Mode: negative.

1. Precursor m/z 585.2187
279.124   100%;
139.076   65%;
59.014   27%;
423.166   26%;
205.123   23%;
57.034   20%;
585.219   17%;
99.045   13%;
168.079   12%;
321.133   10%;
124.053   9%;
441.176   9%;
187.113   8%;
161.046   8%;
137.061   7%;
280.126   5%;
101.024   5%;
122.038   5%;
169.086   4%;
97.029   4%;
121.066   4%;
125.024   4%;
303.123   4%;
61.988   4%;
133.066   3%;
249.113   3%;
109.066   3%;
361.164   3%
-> Ion C27H37O14-, likely [M-H]- of C27H38O14; structure open. Collision energy 27.5.

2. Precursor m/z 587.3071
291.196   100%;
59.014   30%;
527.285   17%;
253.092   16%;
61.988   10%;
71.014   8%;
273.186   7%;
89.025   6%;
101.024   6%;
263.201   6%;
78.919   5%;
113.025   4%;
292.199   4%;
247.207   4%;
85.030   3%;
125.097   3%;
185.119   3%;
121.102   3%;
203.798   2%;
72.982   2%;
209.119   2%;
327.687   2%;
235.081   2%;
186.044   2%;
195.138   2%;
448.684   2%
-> Composition C29H47O12-; not identified further. Collision energy 27.5.

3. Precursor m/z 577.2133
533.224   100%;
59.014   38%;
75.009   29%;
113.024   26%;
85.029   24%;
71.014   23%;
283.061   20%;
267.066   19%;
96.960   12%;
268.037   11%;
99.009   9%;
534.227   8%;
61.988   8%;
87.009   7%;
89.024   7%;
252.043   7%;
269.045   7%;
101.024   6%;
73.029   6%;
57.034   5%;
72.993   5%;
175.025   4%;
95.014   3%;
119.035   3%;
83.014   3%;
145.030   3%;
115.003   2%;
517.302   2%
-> Best ion formula, uncertain: C25H37O15-. Collision energy 27.5.

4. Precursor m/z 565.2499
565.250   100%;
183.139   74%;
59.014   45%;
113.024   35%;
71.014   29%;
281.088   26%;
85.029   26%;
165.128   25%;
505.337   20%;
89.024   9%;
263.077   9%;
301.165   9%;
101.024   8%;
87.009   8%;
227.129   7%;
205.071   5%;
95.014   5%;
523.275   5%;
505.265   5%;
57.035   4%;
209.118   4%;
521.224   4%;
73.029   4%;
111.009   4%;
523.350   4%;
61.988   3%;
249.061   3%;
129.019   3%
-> Best ion formula, uncertain: C25H41O14-. Collision energy 27.5.

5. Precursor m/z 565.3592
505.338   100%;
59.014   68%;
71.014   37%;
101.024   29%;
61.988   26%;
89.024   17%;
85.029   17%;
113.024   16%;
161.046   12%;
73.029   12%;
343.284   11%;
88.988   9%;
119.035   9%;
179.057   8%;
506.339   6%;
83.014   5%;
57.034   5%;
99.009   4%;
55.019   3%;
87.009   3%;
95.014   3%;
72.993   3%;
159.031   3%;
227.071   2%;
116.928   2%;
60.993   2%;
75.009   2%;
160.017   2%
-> Composition C28H53O11-; not identified further. Class: Fatty Acyls. Collision energy 27.5.

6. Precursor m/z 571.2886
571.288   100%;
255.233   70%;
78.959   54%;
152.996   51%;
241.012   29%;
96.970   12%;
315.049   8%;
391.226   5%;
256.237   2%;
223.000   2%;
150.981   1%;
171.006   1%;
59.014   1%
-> Level 3: LPI 16:0 | C25H49O12P | [M-H]-. Collision energy 27.5.

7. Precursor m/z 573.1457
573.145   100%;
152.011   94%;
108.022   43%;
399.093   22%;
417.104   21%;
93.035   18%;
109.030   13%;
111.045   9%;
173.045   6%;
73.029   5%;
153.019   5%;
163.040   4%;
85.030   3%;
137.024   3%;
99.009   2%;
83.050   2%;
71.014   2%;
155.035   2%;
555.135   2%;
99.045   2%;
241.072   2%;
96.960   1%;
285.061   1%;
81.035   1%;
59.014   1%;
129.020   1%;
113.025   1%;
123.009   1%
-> Ion C24H29O16-, likely [M-H]- of C24H30O16; structure open. Class: Organooxygen compounds. Collision energy 27.5.

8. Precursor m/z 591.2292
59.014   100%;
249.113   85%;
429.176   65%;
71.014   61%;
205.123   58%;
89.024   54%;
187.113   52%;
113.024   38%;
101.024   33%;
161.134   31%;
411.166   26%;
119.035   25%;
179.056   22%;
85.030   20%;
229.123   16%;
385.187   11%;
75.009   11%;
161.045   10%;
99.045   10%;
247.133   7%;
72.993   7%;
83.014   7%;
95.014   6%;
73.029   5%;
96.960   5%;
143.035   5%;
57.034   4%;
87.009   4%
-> Composition C26H39O15-; not identified further. Collision energy 27.5.

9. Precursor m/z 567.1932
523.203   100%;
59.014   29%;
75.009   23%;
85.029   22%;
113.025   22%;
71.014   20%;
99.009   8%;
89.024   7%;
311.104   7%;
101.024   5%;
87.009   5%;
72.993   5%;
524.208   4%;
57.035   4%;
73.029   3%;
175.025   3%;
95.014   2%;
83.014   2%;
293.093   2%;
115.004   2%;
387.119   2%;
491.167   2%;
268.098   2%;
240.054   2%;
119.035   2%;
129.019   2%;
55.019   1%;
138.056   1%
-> Composition C23H35O16-; not identified further. Collision energy 27.5.

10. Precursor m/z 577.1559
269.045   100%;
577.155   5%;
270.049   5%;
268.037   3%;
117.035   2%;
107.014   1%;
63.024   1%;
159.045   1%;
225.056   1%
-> Rhoifolin, C27H30O14, [M-H]-, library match (level 2). SMILES CC1OC(OC2C(Oc3cc(O)c4c(=O)cc(-c5ccc(O)cc5)oc4c3)OC(CO)C(O)C2O)C(O)C(O)C1O The spectrum does not separate it from CC1OC(OC2OC(COc3cc(O)c4c(=O)cc(-c5ccc(O)cc5)oc4c3)C(O)C(O)C2O)C(O)C(O)C1O. Class: Phenylpropanoids and polyketides > Flavonoids. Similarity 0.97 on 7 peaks. Collision energy 27.5.

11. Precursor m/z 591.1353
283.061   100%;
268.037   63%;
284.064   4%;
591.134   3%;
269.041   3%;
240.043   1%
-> Ion C27H27O15-, likely [M-H]- of C27H28O15; structure open. Class: Flavonoids. Collision energy 27.5.

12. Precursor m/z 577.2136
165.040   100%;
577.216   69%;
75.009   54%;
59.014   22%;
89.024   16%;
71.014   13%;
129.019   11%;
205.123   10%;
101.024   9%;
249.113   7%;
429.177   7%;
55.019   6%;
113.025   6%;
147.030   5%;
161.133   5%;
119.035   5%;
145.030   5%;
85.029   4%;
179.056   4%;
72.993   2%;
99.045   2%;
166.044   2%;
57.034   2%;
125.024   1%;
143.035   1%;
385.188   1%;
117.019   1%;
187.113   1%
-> Composition C25H37O15-; not identified further. Collision energy 27.5.

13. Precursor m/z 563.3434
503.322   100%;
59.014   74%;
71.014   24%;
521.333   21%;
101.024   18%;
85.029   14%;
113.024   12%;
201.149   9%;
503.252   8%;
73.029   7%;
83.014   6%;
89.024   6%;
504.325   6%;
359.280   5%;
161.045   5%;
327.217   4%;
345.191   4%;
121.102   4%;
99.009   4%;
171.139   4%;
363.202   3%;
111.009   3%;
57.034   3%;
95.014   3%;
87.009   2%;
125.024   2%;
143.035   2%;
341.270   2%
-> Composition C28H51O11-; not identified further. Collision energy 27.5.

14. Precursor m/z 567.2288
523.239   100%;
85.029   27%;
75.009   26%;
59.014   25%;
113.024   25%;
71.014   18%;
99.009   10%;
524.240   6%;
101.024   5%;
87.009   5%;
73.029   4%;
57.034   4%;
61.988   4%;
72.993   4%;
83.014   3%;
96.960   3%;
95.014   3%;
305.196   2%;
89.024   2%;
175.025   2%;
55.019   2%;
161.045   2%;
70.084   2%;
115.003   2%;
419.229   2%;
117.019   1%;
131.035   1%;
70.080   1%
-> Ion C24H39O15-, likely [M-H]- of C24H40O15; structure open. Collision energy 27.5.

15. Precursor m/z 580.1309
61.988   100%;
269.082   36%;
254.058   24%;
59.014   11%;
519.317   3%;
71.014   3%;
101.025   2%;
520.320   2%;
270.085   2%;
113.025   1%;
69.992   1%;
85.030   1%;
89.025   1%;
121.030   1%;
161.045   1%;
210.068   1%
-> The ion is best explained as C25H26NO15-. Collision energy 27.5.

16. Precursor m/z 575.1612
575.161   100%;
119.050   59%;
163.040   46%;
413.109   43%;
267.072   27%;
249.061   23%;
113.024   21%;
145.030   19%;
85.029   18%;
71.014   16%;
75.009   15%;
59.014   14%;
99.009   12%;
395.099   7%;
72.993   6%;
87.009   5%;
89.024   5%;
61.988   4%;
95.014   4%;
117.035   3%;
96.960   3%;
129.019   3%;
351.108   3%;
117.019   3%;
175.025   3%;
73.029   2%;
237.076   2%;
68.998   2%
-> Ion C24H31O16-, likely [M-H]- of C24H32O16; structure open. Collision energy 27.5.

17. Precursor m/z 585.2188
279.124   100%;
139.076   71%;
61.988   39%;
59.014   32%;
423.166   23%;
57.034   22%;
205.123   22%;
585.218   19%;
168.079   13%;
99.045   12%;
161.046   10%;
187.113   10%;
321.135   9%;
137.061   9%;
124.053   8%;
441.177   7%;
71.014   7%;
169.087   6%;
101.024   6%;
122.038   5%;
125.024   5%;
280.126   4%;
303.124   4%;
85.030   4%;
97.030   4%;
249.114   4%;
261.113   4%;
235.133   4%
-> Composition C27H37O14-; not identified further. Collision energy 27.5.

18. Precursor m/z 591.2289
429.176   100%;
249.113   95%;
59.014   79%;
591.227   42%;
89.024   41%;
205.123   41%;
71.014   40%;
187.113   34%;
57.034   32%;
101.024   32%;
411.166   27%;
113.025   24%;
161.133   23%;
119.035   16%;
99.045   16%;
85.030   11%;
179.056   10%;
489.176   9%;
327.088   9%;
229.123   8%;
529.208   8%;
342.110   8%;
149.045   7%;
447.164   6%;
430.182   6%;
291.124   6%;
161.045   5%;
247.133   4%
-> Composition C26H39O15-; not identified further. Collision energy 27.5.

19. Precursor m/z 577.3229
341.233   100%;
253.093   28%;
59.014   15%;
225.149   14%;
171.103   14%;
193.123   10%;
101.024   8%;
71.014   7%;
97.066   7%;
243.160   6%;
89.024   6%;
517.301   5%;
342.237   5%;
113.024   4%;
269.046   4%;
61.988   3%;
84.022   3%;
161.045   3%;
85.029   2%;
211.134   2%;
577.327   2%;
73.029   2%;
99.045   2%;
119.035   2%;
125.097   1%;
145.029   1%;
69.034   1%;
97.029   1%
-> Composition C28H49O12-; not identified further. Collision energy 27.5.

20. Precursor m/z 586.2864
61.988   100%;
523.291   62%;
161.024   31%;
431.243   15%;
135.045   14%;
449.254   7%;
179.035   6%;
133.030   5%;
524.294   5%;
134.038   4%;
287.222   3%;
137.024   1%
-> Precursor ion composition C28H44NO12-; no structure assigned. Collision energy 27.5.

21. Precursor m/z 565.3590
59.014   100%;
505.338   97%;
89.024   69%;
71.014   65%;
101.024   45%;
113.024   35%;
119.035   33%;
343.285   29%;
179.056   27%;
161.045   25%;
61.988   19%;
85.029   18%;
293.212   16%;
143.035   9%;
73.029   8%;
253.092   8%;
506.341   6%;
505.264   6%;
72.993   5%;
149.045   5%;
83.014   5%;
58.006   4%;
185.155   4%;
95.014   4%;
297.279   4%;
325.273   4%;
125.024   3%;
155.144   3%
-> Composition C28H53O11-; not identified further. Collision energy 27.5.

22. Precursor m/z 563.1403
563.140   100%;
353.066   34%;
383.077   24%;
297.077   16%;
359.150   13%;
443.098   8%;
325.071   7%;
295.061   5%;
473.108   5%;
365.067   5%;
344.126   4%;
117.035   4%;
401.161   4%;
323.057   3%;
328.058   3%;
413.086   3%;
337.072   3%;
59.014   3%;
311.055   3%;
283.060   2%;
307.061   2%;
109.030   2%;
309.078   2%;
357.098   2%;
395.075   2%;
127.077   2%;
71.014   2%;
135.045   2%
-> [M-H]- of C26H28O14: O=c1cc(-c2ccc(O)cc2)oc2c(C3OC(CO)C(O)C(O)C3O)c(O)c(C3OC(CO)C(O)C3O)c(O)c12, or an isomer much like it. Collision energy 27.5.
Chance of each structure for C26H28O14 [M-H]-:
- Schaftoside, O=c1cc(-c2ccc(O)cc2)oc2c(C3OCC(O)C(O)C3O)c(O)c(C3OC(CO)C(O)C(O)C3O)c(O)c12: 0.14
- Isoschaftoside, O=c1cc(-c2ccc(O)cc2)oc2c(C3OC(CO)C(O)C(O)C3O)c(O)c(C3OCC(O)C(O)C3O)c(O)c12: 0.11
- Apigenin 6-C-glucoside 8-C-arabinoside, O=c1cc(-c2ccc(O)cc2)oc2c(C3OC(CO)C(O)C3O)c(O)c(C3OC(CO)C(O)C(O)C3O)c(O)c12: 0.05
- O=c1cc(-c2ccc(O)cc2)oc2c(C3OC(CO)C(O)C(O)C3O)c(O)c(C3OC(CO)C(O)C3O)c(O)c12: 0.03
- other: 0.67

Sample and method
Source given for the study: Robinia pseudoacacia
MS platform: Q Exactive
Project: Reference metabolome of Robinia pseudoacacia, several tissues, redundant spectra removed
